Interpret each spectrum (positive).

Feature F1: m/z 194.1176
strong (>30%): 135.0438 [C8H7O2+ (loss of C3H9N)] 152.1068 [C9H14NO+ (loss of C2H2O)] 180.1017 [C10H14NO2+ (loss of CH2)] 194.1174 [C11H16NO2+ precursor]
medium (5-30%): 58.0650 [C3H8N+] 92.0492 [C6H6N+] 107.0489 [C7H7O+ (loss of C4H9NO)]
weak (<5%): 117.0695 134.0963
ID: Ion formula probably C11H16NO2+. RT = 7.9 min

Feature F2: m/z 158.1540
strong (>30%): 102.0912 [C5H12NO+ (loss of C4H8)] 158.1540 [C9H20NO+ precursor]
medium (5-30%): 57.0698 [C4H9+]
ID: C9H20NO+; most likely C9H19NO as [M+H]+. No structure assigned. RT = 7.9 min

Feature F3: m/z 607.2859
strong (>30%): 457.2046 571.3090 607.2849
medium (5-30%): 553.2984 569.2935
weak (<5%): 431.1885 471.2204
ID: No annotation. RT = 8.0 min

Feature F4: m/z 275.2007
strong (>30%): 275.2002 [C18H27O2+ precursor]
medium (5-30%): 67.0539 [C5H7+] 69.0696 [C5H9+] 79.0538 [C6H7+] 81.0695 [C6H9+] 91.0539 [C7H7+] 93.0696 [C7H9+] 95.0852 [C7H11+] 105.0696 [C8H9+] 107.0852 [C8H11+] 109.1008 [C8H13+] 119.0852 [C9H11+] 121.1008 [C9H13+] 123.0801 [C8H11O+] 131.0853 [C10H11+] 133.1009 [C10H13+] 135.0802 [C9H11O+] 135.1165 [C10H15+] 145.1008 [C11H13+] 147.1165 [C11H15+] 149.0957 [C10H13O+] 159.1165 [C12H15+] 161.0957 [C11H13O+] 161.1321 [C12H17+] 163.1113 [C11H15O+] 171.1164 [C13H15+] 173.1321 [C13H17+] 175.1114 [C12H15O+] 187.1115 [C13H15O+ (loss of C5H12O)] 189.1271 [C13H17O+ (loss of C5H10O)] 208.8827 226.8931 257.1898 [C18H25O+ (loss of H2O)]
weak (<5%): 109.0646 [C7H9O+] 121.0645 [C8H9O+] 173.0956 [C12H13O+]
ID: Ion formula C18H27O2+; adduct and structure open. Class: Fatty Acyls. RT = 8.0 min

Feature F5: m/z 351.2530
strong (>30%): 67.0540 [C5H7+] 81.0696 [C6H9+] 93.0697 [C7H9+] 95.0852 [C7H11+] 107.0853 [C8H11+] 109.1009 [C8H13+] 111.0802 [C7H11O+] 119.0853 [C9H11+] 121.1010 [C9H13+] 133.1009 [C10H13+] 147.1166 [C11H15+] 161.1324 [C12H17+] 259.2055 [C18H27O+ (loss of C3H8O3)] 277.2162 [C18H29O2+ (loss of C3H6O2)] 351.2530 [C21H35O4+ precursor]
medium (5-30%): 69.0696 [C5H9+] 79.0540 [C6H7+] 91.0540 [C7H7+] 97.0645 [C6H9O+] 105.0696 [C8H9+] 109.0646 [C7H9O+] 123.0802 [C8H11O+] 125.0958 [C8H13O+] 131.0855 [C10H11+] 135.1167 [C10H15+] 145.1010 [C11H13+] 149.0959 [C10H13O+] 149.1322 [C11H17+] 151.1117 [C10H15O+] 165.0901 [C10H13O2+] 171.1165 [C13H15+] 175.1478 [C13H19+] 241.1946 [C18H25+] 259.1156 319.1365 333.2057
ID: C21H35O4+; most likely C21H34O4 as [M+H]+. No structure assigned. RT = 8.0 min

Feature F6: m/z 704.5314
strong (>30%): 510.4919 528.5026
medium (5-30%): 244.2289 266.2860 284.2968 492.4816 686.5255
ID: Unassigned. RT = 8.0 min

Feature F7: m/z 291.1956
strong (>30%): 291.1950 [C18H27O3+ precursor]
medium (5-30%): 57.0333 [C3H5O+] 67.0539 [C5H7+] 79.0538 [C6H7+] 81.0695 [C6H9+] 91.0539 [C7H7+] 93.0696 [C7H9+] 95.0487 [C6H7O+] 95.0851 [C7H11+] 105.0695 [C8H9+] 107.0489 [C7H7O+] 107.0852 [C8H11+] 109.0643 [C7H9O+] 109.1008 [C8H13+] 117.0694 [C9H9+] 119.0852 [C9H11+] 121.0644 [C8H9O+] 121.1008 [C9H13+] 123.0800 [C8H11O+] 131.0851 [C10H11+] 133.1008 [C10H13+] 135.0800 [C9H11O+] 137.0957 [C9H13O+] 145.1008 [C11H13+] 147.0799 [C10H11O+] 147.1164 [C11H15+] 149.0957 [C10H13O+] 151.0750 [C9H11O2+] 159.1164 [C12H15+] 161.0957 [C11H13O+] 163.1113 [C11H15O+] 171.1162 [C13H15+] 175.1115 [C12H15O+] 205.1220 231.1372 273.1843 [C18H25O2+ (loss of H2O)]
ID: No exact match. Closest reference: FA 18:4;O ([M+H-H2O]+ 275.2006), shifted by +15.9949 (+O). That gives C18H27O3+. Likely change: an extra oxygen (hydroxylated or oxidized form). The formula is firmer than the structure. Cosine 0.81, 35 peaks. RT = 8.0 min

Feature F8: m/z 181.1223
strong (>30%): 135.1167 [C10H15+ (loss of CH2O2)] 181.1221 [C11H17O2+ precursor]
medium (5-30%): 57.9347 79.0540 [C6H7+] 81.0696 [C6H9+] 93.0697 [C7H9+ (loss of C4H8O2)] 95.0853 [C7H11+ (loss of C4H6O2)] 107.0853 [C8H11+ (loss of C3H6O2)] 116.9717 121.0646 [C8H9O+ (loss of C3H8O)] 121.1010 [C9H13+ (loss of C2H4O2)] 139.0752 [C8H11O2+ (loss of C3H6)] 139.9877 145.1010 [C11H13+ (loss of 2 H2O)] 163.1116 [C11H15O+ (loss of H2O)]
weak (<5%): 55.0541 [C4H7+] 57.0698 [C4H9+] 59.0490 [C3H7O+] 67.0540 [C5H7+] 69.0333 [C4H5O+] 69.0696 [C5H9+] 83.0488 91.0540 [C7H7+ (loss of C4H10O2)] 95.0489 97.0645 [C6H9O+ (loss of C5H8O)] 105.0697 [C8H9+ (loss of C3H8O2)] 109.1011 [C8H13+ (loss of C3H4O2)] 111.0438 [C6H7O2+ (loss of C5H10)] 111.0802 111.9681 119.0853 [C9H11+ (loss of C2H6O2)] 123.0802 [C8H11O+ (loss of C3H6O)] 125.0596 [C7H9O2+ (loss of C4H8)] 129.9787 135.0803 153.1272 [C10H17O+ (loss of CO)]
ID: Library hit: Dihydroactinidiolide; C11H16O2; [M+H]+; CC1(C)CCCC2(C)OC(=O)C=C12. Compound class: Organoheterocyclic compounds > Benzofurans. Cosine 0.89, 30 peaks. RT = 8.0 min

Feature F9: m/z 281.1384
strong (>30%): 127.0387 [C6H7O3+] 137.0231 [C7H5O3+] 169.0493 [C8H9O4+] 281.1365 [C15H21O5+ precursor]
medium (5-30%): 67.0540 [C5H7+] 79.0540 [C6H7+] 81.0696 [C6H9+] 83.0488 [C5H7O+] 85.0644 [C5H9O+] 93.0696 [C7H9+] 95.0489 [C6H7O+] 95.0852 [C7H11+] 99.0439 [C5H7O2+] 107.0853 [C8H11+] 109.1010 [C8H13+] 111.0437 [C6H7O2+] 119.0852 [C9H11+] 121.1010 [C9H13+] 123.0800 [C8H11O+] 133.1010 [C10H13+] 137.0594 [C8H9O2+] 137.0960 [C9H13O+] 147.1164 [C11H15+] 157.0493 [C7H9O4+] 161.0958 [C11H13O+] 167.1065 [C10H15O2+] 175.1115 [C12H15O+] 193.1226 [C12H17O2+ (loss of C3H4O3)] 203.1065 [C13H15O2+ (loss of C2H6O3)] 221.1171 [C13H17O3+ (loss of C2H4O2)] 235.1686 249.1118 [C14H17O4+ (loss of CH4O)] 253.1429 [C14H21O4+ (loss of CO)] 257.8764 263.1275 [C15H19O4+ (loss of H2O)] 263.1639
ID: Ion formula C15H21O5+; adduct and structure open. RT = 8.0 min

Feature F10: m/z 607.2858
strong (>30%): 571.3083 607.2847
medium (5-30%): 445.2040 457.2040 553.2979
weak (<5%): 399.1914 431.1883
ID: No annotation. RT = 8.1 min

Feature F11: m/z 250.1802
strong (>30%): 204.1744 [C14H22N+ (loss of CH2O2)] 222.1849 [C14H24NO+ (loss of CO)] 250.1799 [C15H24NO2+ precursor]
medium (5-30%): 134.0962 [C9H12N+] 148.1118 [C10H14N+]
weak (<5%): 81.0696 [C6H9+] 91.0539 [C7H7+] 93.0696 [C7H9+] 95.0853 105.0697 [C8H9+] 106.0648 [C7H8N+] 107.0852 [C8H11+] 109.1009 117.0696 [C9H9+] 120.0806 [C8H10N+] 121.1009 [C9H13+] 131.0853 [C10H11+] 145.1008 [C11H13+] 152.1064 162.0915 162.1275 [C11H16N+ (loss of C4H8O2)] 187.1477 190.1223 203.8812 204.1381 [C13H18NO+ (loss of C2H6O)] 222.1483 [C13H20NO2+ (loss of C2H4)] 226.9274 232.1691 [C15H22NO+ (loss of H2O)]
ID: C15H24NO2+; most likely C15H23NO2 as [M+H]+. No structure assigned. RT = 8.1 min

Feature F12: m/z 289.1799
strong (>30%): 289.1795 [C18H25O3+ precursor]
medium (5-30%): 57.0333 [C3H5O+] 91.0540 [C7H7+] 105.0696 [C8H9+] 119.0852 [C9H11+] 135.0802 [C9H11O+] 147.0801 [C10H11O+] 149.0958 [C10H13O+] 159.0802 [C11H11O+] 161.0958 [C11H13O+] 177.0907 [C11H13O2+] 181.1008 199.1114 [C14H15O+ (loss of C4H10O2)] 243.1741 [C17H23O+ (loss of CH2O2)] 248.1642 253.1584 [C18H21O+ (loss of 2 H2O)] 271.1690 [C18H23O2+ (loss of H2O)]
weak (<5%): 67.0540 [C5H7+] 79.0539 [C6H7+] 81.0695 [C6H9+] 93.0696 [C7H9+] 95.0852 [C7H11+] 107.0852 [C8H11+] 117.0696 [C9H9+] 121.0645 [C8H9O+] 131.0853 [C10H11+] 133.1008 [C10H13+] 145.1009 [C11H13+] 157.1009 [C12H13+] 171.1166 [C13H15+] 173.0958 [C12H13O+] 215.1427 [C15H19O+ (loss of C3H6O2)] 217.1220 [C14H17O2+ (loss of C4H8O)] 231.1376 [C15H19O2+ (loss of C3H6O)] 235.1478 [C18H19+ (loss of 3 H2O)] 261.1846 [C17H25O2+ (loss of CO)]
ID: Ion formula C18H25O3+; adduct and structure open. RT = 8.1 min

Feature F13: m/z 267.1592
strong (>30%): 103.0387 [C4H7O3+] 165.1272 [C11H17O+] 249.1483 [C15H21O3+ (loss of H2O)] 267.1589 [C15H23O4+ precursor]
medium (5-30%): 69.0696 [C5H9+] 85.0281 [C4H5O2+] 95.0489 [C6H7O+] 107.0853 [C8H11+] 109.0646 [C7H9O+] 147.1167 [C11H15+] 151.0751 [C9H11O2+] 179.0700 [C10H11O3+ (loss of C5H12O)] 193.0857 [C11H13O3+ (loss of C4H10O)]
weak (<5%): 81.0696 121.1010 181.0856 [C10H13O3+ (loss of C5H10O)] 197.0807 [C10H13O4+ (loss of C5H10)] 207.1378
ID: Ion formula C15H23O4+; adduct and structure open. RT = 8.1 min

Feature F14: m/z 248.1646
strong (>30%): 231.1376 [C15H19O2+ (loss of NH3)] 248.1642 [C15H22NO2+ precursor]
medium (5-30%): 121.1009 [C9H13+] 161.0595 [C10H9O2+ (loss of C5H13N)] 175.0751 [C11H11O2+ (loss of C4H11N)] 178.0859 [C10H12NO2+ (loss of C5H10)] 220.1693 [C14H22NO+ (loss of CO)]
weak (<5%): 69.0697 81.0696 109.1009 [C8H13+] 112.0390 [C5H6NO2+] 160.0754 [C10H10NO+ (loss of C5H12O)] 162.0674 175.1478 [C13H19+ (loss of C2H3NO2)] 185.1322 [C14H17+ (loss of CH5NO2)] 189.0908 [C12H13O2+ (loss of C3H9N)] 189.1271 [C13H17O+ (loss of C2H5NO)] 203.1429 [C14H19O+ (loss of CH3NO)] 213.1271 [C15H17O+ (loss of H2O + NH3)] 230.1537
ID: Ion formula C15H22NO2+; adduct and structure open. RT = 8.1 min

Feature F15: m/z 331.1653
strong (>30%): 271.1440 [C16H19N2O2+ (loss of C2H4O2)] 299.1389 [C17H19N2O3+ (loss of CH4O)] 331.1650 [C18H23N2O4+ precursor]
medium (5-30%): 303.1702 [C17H23N2O3+ (loss of CO)]
weak (<5%): 69.0696 [C5H9+] 111.1166 257.1285
ID: C18H23N2O4+; most likely C18H22N2O4 as [M+H]+. No structure assigned. RT = 8.2 min.
Structure candidates for C18H22N2O4 [M+H]+, most likely first: CCC1=C(C)C(=O)NC1=Cc1[nH]c(C=O)c(CCC(=O)OC)c1C: 6%; CCC1=C(C)C(=Cc2[nH]c(C=O)c(CCC(=O)OC)c2C)NC1=O: 4%; something else: 90%

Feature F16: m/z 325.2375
strong (>30%): 67.0541 [C5H7+] 81.0697 [C6H9+] 85.1010 [C6H13+] 95.0854 [C7H11+] 109.1011 [C8H13+] 113.0960 [C7H13O+] 141.1273 [C9H17O+] 155.1066 [C9H15O2+] 223.2055 [C15H27O+] 325.2369 [C19H33O4+ precursor]
medium (5-30%): 69.0698 [C5H9+] 79.0541 [C6H7+] 83.0854 [C6H11+] 93.0698 [C7H9+] 97.0646 [C6H9O+] 97.1011 [C7H13+] 99.0803 [C6H11O+] 105.0698 [C8H9+] 107.0854 [C8H11+] 111.0803 [C7H11O+] 119.0855 [C9H11+] 121.1011 [C9H13+] 123.0803 [C8H11O+] 123.1168 [C9H15+] 125.0960 [C8H13O+] 131.0855 [C10H11+] 133.1012 [C10H13+] 135.1167 [C10H15+] 137.0961 [C9H13O+] 139.1116 [C9H15O+] 145.1012 [C11H13+] 205.1949 [C15H25+] 215.1792 [C16H23+] 233.1898 [C16H25O+ (loss of C3H8O3)] 251.2005 [C16H27O2+ (loss of C3H6O2)] 289.1797
ID: Ion formula C19H33O4+; adduct and structure open. RT = 8.2 min

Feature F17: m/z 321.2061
strong (>30%): 81.0695 [C6H9+] 109.0644 [C7H9O+]
medium (5-30%): 67.0539 [C5H7+] 79.0538 [C6H7+] 93.0695 [C7H9+] 95.0487 [C6H7O+] 95.0851 [C7H11+] 99.0800 [C6H11O+] 105.0695 [C8H9+] 107.0851 [C8H11+] 109.1008 [C8H13+] 119.0851 [C9H11+] 121.1007 [C9H13+] 123.0800 [C8H11O+] 125.0957 [C8H13O+] 127.0749 [C7H11O2+] 131.0851 [C10H11+] 133.1007 [C10H13+] 135.1164 [C10H15+] 137.0956 [C9H13O+] 139.1113 [C9H15O+] 145.1007 [C11H13+] 149.0956 [C10H13O+] 163.1113 [C11H15O+] 273.1841 [C18H25O2+ (loss of CH4O2)] 291.1949 [C18H27O3+ (loss of CH2O)] 305.1744 [C18H25O4+ (loss of CH4)] 305.2105 305.2944
weak (<5%): 69.0695 85.0644 91.0538 97.0644 97.1007 [C7H13+] 135.0800 [C9H11O+] 147.0800
ID: Ion formula C19H29O4+; adduct and structure open. RT = 8.2 min

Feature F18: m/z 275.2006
strong (>30%): 275.2001 [C18H27O2+ precursor]
medium (5-30%): 67.0539 [C5H7+] 69.0695 [C5H9+] 79.0538 [C6H7+] 81.0695 [C6H9+] 91.0539 [C7H7+] 93.0695 [C7H9+] 95.0851 [C7H11+] 105.0695 [C8H9+] 107.0852 [C8H11+] 109.1008 [C8H13+] 119.0851 [C9H11+] 121.1008 [C9H13+] 131.0852 [C10H11+] 133.1008 [C10H13+] 135.0801 [C9H11O+] 145.1008 [C11H13+] 147.1164 [C11H15+] 149.0957 [C10H13O+] 159.1165 [C12H15+] 161.1321 [C12H17+] 163.1113 [C11H15O+] 173.1321 [C13H17+] 257.1896 [C18H25O+ (loss of H2O)]
weak (<5%): 83.0851 [C6H11+] 107.0488 [C7H7O+] 109.0645 [C7H9O+] 123.0801 [C8H11O+] 135.1164 [C10H15+] 147.0799 [C10H11O+] 157.1008 [C12H13+] 177.1268 [C12H17O+ (loss of C6H10O)] 189.1269 [C13H17O+ (loss of C5H10O)] 208.8827 233.1530 [C15H21O2+ (loss of C3H6)] 239.1791 [C18H23+ (loss of 2 H2O)]
ID: Ion formula C18H27O2+; adduct and structure open. Class: Fatty Acyls. RT = 8.2 min

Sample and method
MS platform: Orbitrap Fusion Lumos
Material: algal extract
Method: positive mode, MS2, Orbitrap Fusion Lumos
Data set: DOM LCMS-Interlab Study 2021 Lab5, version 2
